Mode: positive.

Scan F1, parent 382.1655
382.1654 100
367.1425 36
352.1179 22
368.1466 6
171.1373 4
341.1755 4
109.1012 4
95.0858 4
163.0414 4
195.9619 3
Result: Tentative composition C22H24NO5+. Eluted at 8.2 min.

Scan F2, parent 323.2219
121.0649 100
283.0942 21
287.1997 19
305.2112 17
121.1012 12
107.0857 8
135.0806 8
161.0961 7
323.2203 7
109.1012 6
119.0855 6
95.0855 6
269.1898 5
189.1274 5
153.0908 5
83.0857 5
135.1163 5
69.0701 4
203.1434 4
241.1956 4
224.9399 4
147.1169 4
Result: Assigned ions: 305.2112 C19H29O3+, 287.1997 C19H27O2+, 121.0649 C8H9O+. Ion formula C19H31O4+; adduct and structure open. Eluted at 8.1 min.

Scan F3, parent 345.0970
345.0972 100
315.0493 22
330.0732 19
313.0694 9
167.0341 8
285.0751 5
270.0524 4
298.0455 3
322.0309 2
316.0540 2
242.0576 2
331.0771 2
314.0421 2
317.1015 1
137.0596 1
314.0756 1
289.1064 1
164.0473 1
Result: Fragment formulas: 317.1015 C17H17O6+, 315.0493 C16H11O7+, 285.0751 C16H13O5+. Level 3: related to the [M]+ ion of malvidin, COc1cc(-c2[o+]c3cc(O)cc(O)c3cc2O)cc(OC)c1O, with +CH2 (+14.0157 Da). That gives C18H17O7+. The formula is firmer than the structure. Eluted at 8.1 min.

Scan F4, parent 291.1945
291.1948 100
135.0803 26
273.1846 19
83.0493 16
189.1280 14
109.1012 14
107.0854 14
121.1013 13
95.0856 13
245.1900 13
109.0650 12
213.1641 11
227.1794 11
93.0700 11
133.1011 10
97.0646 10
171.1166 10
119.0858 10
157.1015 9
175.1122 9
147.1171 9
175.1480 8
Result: Fragments: 273.1846 C18H25O2+, 189.1280 C13H17O+, 135.0803 C9H11O+, 109.1012 C8H13+, 107.0854 C8H11+, 83.0493 C5H7O+. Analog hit: Rupestonic acid | C=C(C(=O)O)C1CCC(C)C2CC(=O)C(C)=C2C1 | [M+H]+ | delta +42.0470 | +C3H6. Likely C18H26O3, observed as [M+H]+. Treat the relationship as a lead only. Eluted at 8.0 min.

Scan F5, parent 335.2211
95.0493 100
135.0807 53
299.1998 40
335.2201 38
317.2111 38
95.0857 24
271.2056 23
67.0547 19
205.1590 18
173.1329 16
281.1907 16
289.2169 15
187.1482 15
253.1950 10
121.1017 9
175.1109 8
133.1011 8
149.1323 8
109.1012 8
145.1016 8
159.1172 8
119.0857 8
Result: Ion formula C20H31O4+; adduct and structure open. Eluted at 8.0 min.

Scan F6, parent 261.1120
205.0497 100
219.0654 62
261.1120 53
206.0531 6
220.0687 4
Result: Peaks explained: 219.0654 C12H11O4+, 205.0497 C11H9O4+. Ion formula C15H17O4+; adduct and structure open. Likely class: Coumarins and derivatives. Eluted at 8.2 min.

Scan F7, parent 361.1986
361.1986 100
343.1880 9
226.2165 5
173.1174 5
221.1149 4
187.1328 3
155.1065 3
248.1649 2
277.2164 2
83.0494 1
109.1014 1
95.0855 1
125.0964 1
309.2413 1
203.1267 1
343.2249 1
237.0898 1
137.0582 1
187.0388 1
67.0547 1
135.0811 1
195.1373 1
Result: Ion C19H30NaO5+, likely [M+Na]+ of C19H30O5; structure open. Eluted at 8.1 min.

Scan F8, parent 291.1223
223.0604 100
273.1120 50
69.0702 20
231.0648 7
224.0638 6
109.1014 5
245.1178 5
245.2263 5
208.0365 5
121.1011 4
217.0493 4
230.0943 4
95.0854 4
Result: Ion C16H19O5+, likely [M+H]+ of C16H18O5; structure open. Eluted at 8.1 min.

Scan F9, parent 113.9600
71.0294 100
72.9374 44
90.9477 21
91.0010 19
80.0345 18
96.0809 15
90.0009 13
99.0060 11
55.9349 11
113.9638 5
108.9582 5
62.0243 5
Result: Unknown. Eluted at 8.0 min.

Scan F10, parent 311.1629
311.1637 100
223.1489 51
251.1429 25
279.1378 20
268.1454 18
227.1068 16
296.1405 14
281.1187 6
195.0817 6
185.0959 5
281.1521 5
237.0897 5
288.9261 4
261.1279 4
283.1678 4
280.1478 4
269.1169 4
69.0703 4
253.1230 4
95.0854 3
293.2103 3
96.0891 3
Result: Main product ions: 279.1378 C19H19O2+, 251.1429 C18H19O+, 227.1068 C15H15O2+, 223.1489 C17H19+. Ion formula C20H23O3+; adduct and structure open. Eluted at 8.2 min.
Structure candidates, most likely first: 0.08 COC1=C(C(C)C)C(=O)c2ccc3c(c2C1=O)C=CCC3(C)C as [M+H]+ (in silico); 0.06 Aspergiloid A, COC12OCC(O)c3c(C)ccc(c31)C1=C(C2=O)C(C)(C)CCC1 as [M+H-H2O]+; 0.05 Aspergiloid H, COC1COC2(O)C(=O)C3=C(CCCC3(C)C)c3ccc(C)c1c32 as [M+H-H2O]+; 0.81 something else

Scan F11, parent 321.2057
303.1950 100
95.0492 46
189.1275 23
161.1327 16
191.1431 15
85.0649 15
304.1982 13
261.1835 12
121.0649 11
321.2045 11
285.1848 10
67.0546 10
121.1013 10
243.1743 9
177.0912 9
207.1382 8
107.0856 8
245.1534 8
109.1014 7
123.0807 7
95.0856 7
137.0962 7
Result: Fragments: 303.1950 C19H27O3+, 95.0492 C6H7O+. Ion formula C19H29O4+; adduct and structure open. Eluted at 8.0 min.

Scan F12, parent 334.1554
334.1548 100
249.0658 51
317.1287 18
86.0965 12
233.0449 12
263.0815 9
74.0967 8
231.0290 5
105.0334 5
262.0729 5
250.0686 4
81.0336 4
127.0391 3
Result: Fragment formulas: 317.1287 C20H17N2O2+, 249.0658 C15H9N2O2+. Ion C20H20N3O2+, likely [M+H]+ of C20H19N3O2; structure open. Eluted at 8.2 min.
Structure candidates for C20H19N3O2 [M+H]+, most likely first: 0.14 CC(C)CC1NC(=O)c2ccccc2-n2c1nc1ccccc1c2=O; 0.04 CCCCC1NC(=O)c2ccccc2-n2c1nc1ccccc1c2=O; 0.03 CCCC1COC2(N1)c1ccccc1-n1c2nc2ccccc2c1=O; 0.03 CCC(C)C1NC(=O)c2ccccc2-n2c1nc1ccccc1c2=O (in silico); 0.76 something else

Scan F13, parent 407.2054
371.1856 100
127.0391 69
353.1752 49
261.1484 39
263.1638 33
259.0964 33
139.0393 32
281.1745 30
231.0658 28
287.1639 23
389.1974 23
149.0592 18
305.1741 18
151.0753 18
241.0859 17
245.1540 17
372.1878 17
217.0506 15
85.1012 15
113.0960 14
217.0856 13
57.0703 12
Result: Ion C22H31O7+, likely [M+H]+ of C22H30O7; structure open. Eluted at 8.2 min.
Structure candidates for C22H30O7 [M+H]+, most likely first: 0.15 Trichopsistide B, CCCCCCC1OC23CCC(O)C4(O)Oc5cc(C)oc(=O)c5C(CC1O2)C34; 0.85 something else

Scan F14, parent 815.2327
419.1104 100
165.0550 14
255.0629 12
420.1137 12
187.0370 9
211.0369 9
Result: Ion formula C44H40NaO14+; adduct and structure open. Likely class: Azaphilones. Eluted at 8.0 min.

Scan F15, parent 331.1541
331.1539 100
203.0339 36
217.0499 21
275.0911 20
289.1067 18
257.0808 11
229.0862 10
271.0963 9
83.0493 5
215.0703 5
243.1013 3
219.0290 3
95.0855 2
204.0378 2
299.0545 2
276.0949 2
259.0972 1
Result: Fragments: 217.0499 C12H9O4+, 203.0339 C11H7O4+. Ion C19H23O5+, likely [M+H]+ of C19H22O5; structure open. Likely class: Coumarins and derivatives. Eluted at 8.0 min.

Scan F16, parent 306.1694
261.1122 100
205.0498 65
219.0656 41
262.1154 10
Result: Fragments: 261.1122 C15H17O4+, 219.0656 C12H11O4+, 205.0498 C11H9O4+. Ion formula C17H24NO4+; adduct and structure open. Eluted at 8.2 min.

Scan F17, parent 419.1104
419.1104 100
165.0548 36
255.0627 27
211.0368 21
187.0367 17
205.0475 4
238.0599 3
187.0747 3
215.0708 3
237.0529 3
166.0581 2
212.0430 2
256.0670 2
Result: Ion formula C22H20NaO7+; adduct and structure open. Likely class: Azaphilones. Eluted at 8.0 min.

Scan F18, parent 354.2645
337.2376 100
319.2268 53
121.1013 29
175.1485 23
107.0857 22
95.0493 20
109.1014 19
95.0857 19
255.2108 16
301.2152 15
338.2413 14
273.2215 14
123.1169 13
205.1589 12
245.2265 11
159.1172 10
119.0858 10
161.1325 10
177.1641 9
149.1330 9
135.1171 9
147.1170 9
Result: Ion C20H36NO4+, likely [M+NH4]+ of C20H32O4; structure open. Likely class: Prenol lipids. Eluted at 8.3 min.

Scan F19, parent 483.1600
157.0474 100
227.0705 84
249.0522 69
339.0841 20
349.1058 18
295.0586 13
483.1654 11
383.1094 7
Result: Ion C24H28NaO9+, likely [M+Na]+ of C24H28O9; structure open. Likely class: Coumarins and derivatives. Eluted at 8.2 min.

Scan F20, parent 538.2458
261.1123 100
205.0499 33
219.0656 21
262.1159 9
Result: Ion C30H36NO8+, likely [2M+NH4]+ of C15H16O4; structure open. Another ion of the same compound would help confirm this. Eluted at 8.2 min.

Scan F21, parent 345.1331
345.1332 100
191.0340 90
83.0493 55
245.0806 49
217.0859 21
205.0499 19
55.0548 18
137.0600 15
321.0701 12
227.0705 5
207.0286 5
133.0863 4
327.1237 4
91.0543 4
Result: Ion C19H21O6+, likely [M+H]+ of C19H20O6; structure open. Likely class: Coumarins and derivatives. Eluted at 8.0 min.

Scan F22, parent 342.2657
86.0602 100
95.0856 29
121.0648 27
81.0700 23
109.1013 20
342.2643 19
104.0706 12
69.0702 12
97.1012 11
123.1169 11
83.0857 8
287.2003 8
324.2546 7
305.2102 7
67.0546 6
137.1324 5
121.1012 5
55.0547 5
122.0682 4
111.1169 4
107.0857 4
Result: Assigned ions: 95.0856 C7H11+, 86.0602 C4H8NO+. Tentative composition C19H36NO4+. Eluted at 8.2 min.

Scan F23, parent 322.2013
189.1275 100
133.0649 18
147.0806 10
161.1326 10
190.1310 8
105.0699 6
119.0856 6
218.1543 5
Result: Ion formula C18H28NO4+; adduct and structure open. Eluted at 8.0 min.

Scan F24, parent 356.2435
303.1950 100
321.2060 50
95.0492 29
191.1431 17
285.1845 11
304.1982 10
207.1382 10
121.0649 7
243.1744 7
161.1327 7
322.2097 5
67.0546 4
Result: Fragment formulas: 321.2060 C19H29O4+, 303.1950 C19H27O3+, 95.0492 C6H7O+. Ion formula C19H34NO5+; adduct and structure open. Eluted at 8.1 min.

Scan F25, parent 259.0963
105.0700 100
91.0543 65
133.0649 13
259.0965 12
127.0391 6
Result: Formula C15H14O4, ion [M+H]+. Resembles 2',4',6'-Trihydroxydihydrochalcone (O=C(CCc1ccccc1)c1c(O)cc(O)cc1O) but not peak for peak; possibly an isomer. Compound class: Phenylpropanoids and polyketides / Linear 1,3-diarylpropanoids. Eluted at 8.1 min.

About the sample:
MS platform: Q-Exactive plus
This injection: dose: concentration level 1; run type: standard; method: MS1 resolution 17K, TOP4; material: NIH standard mixture
Data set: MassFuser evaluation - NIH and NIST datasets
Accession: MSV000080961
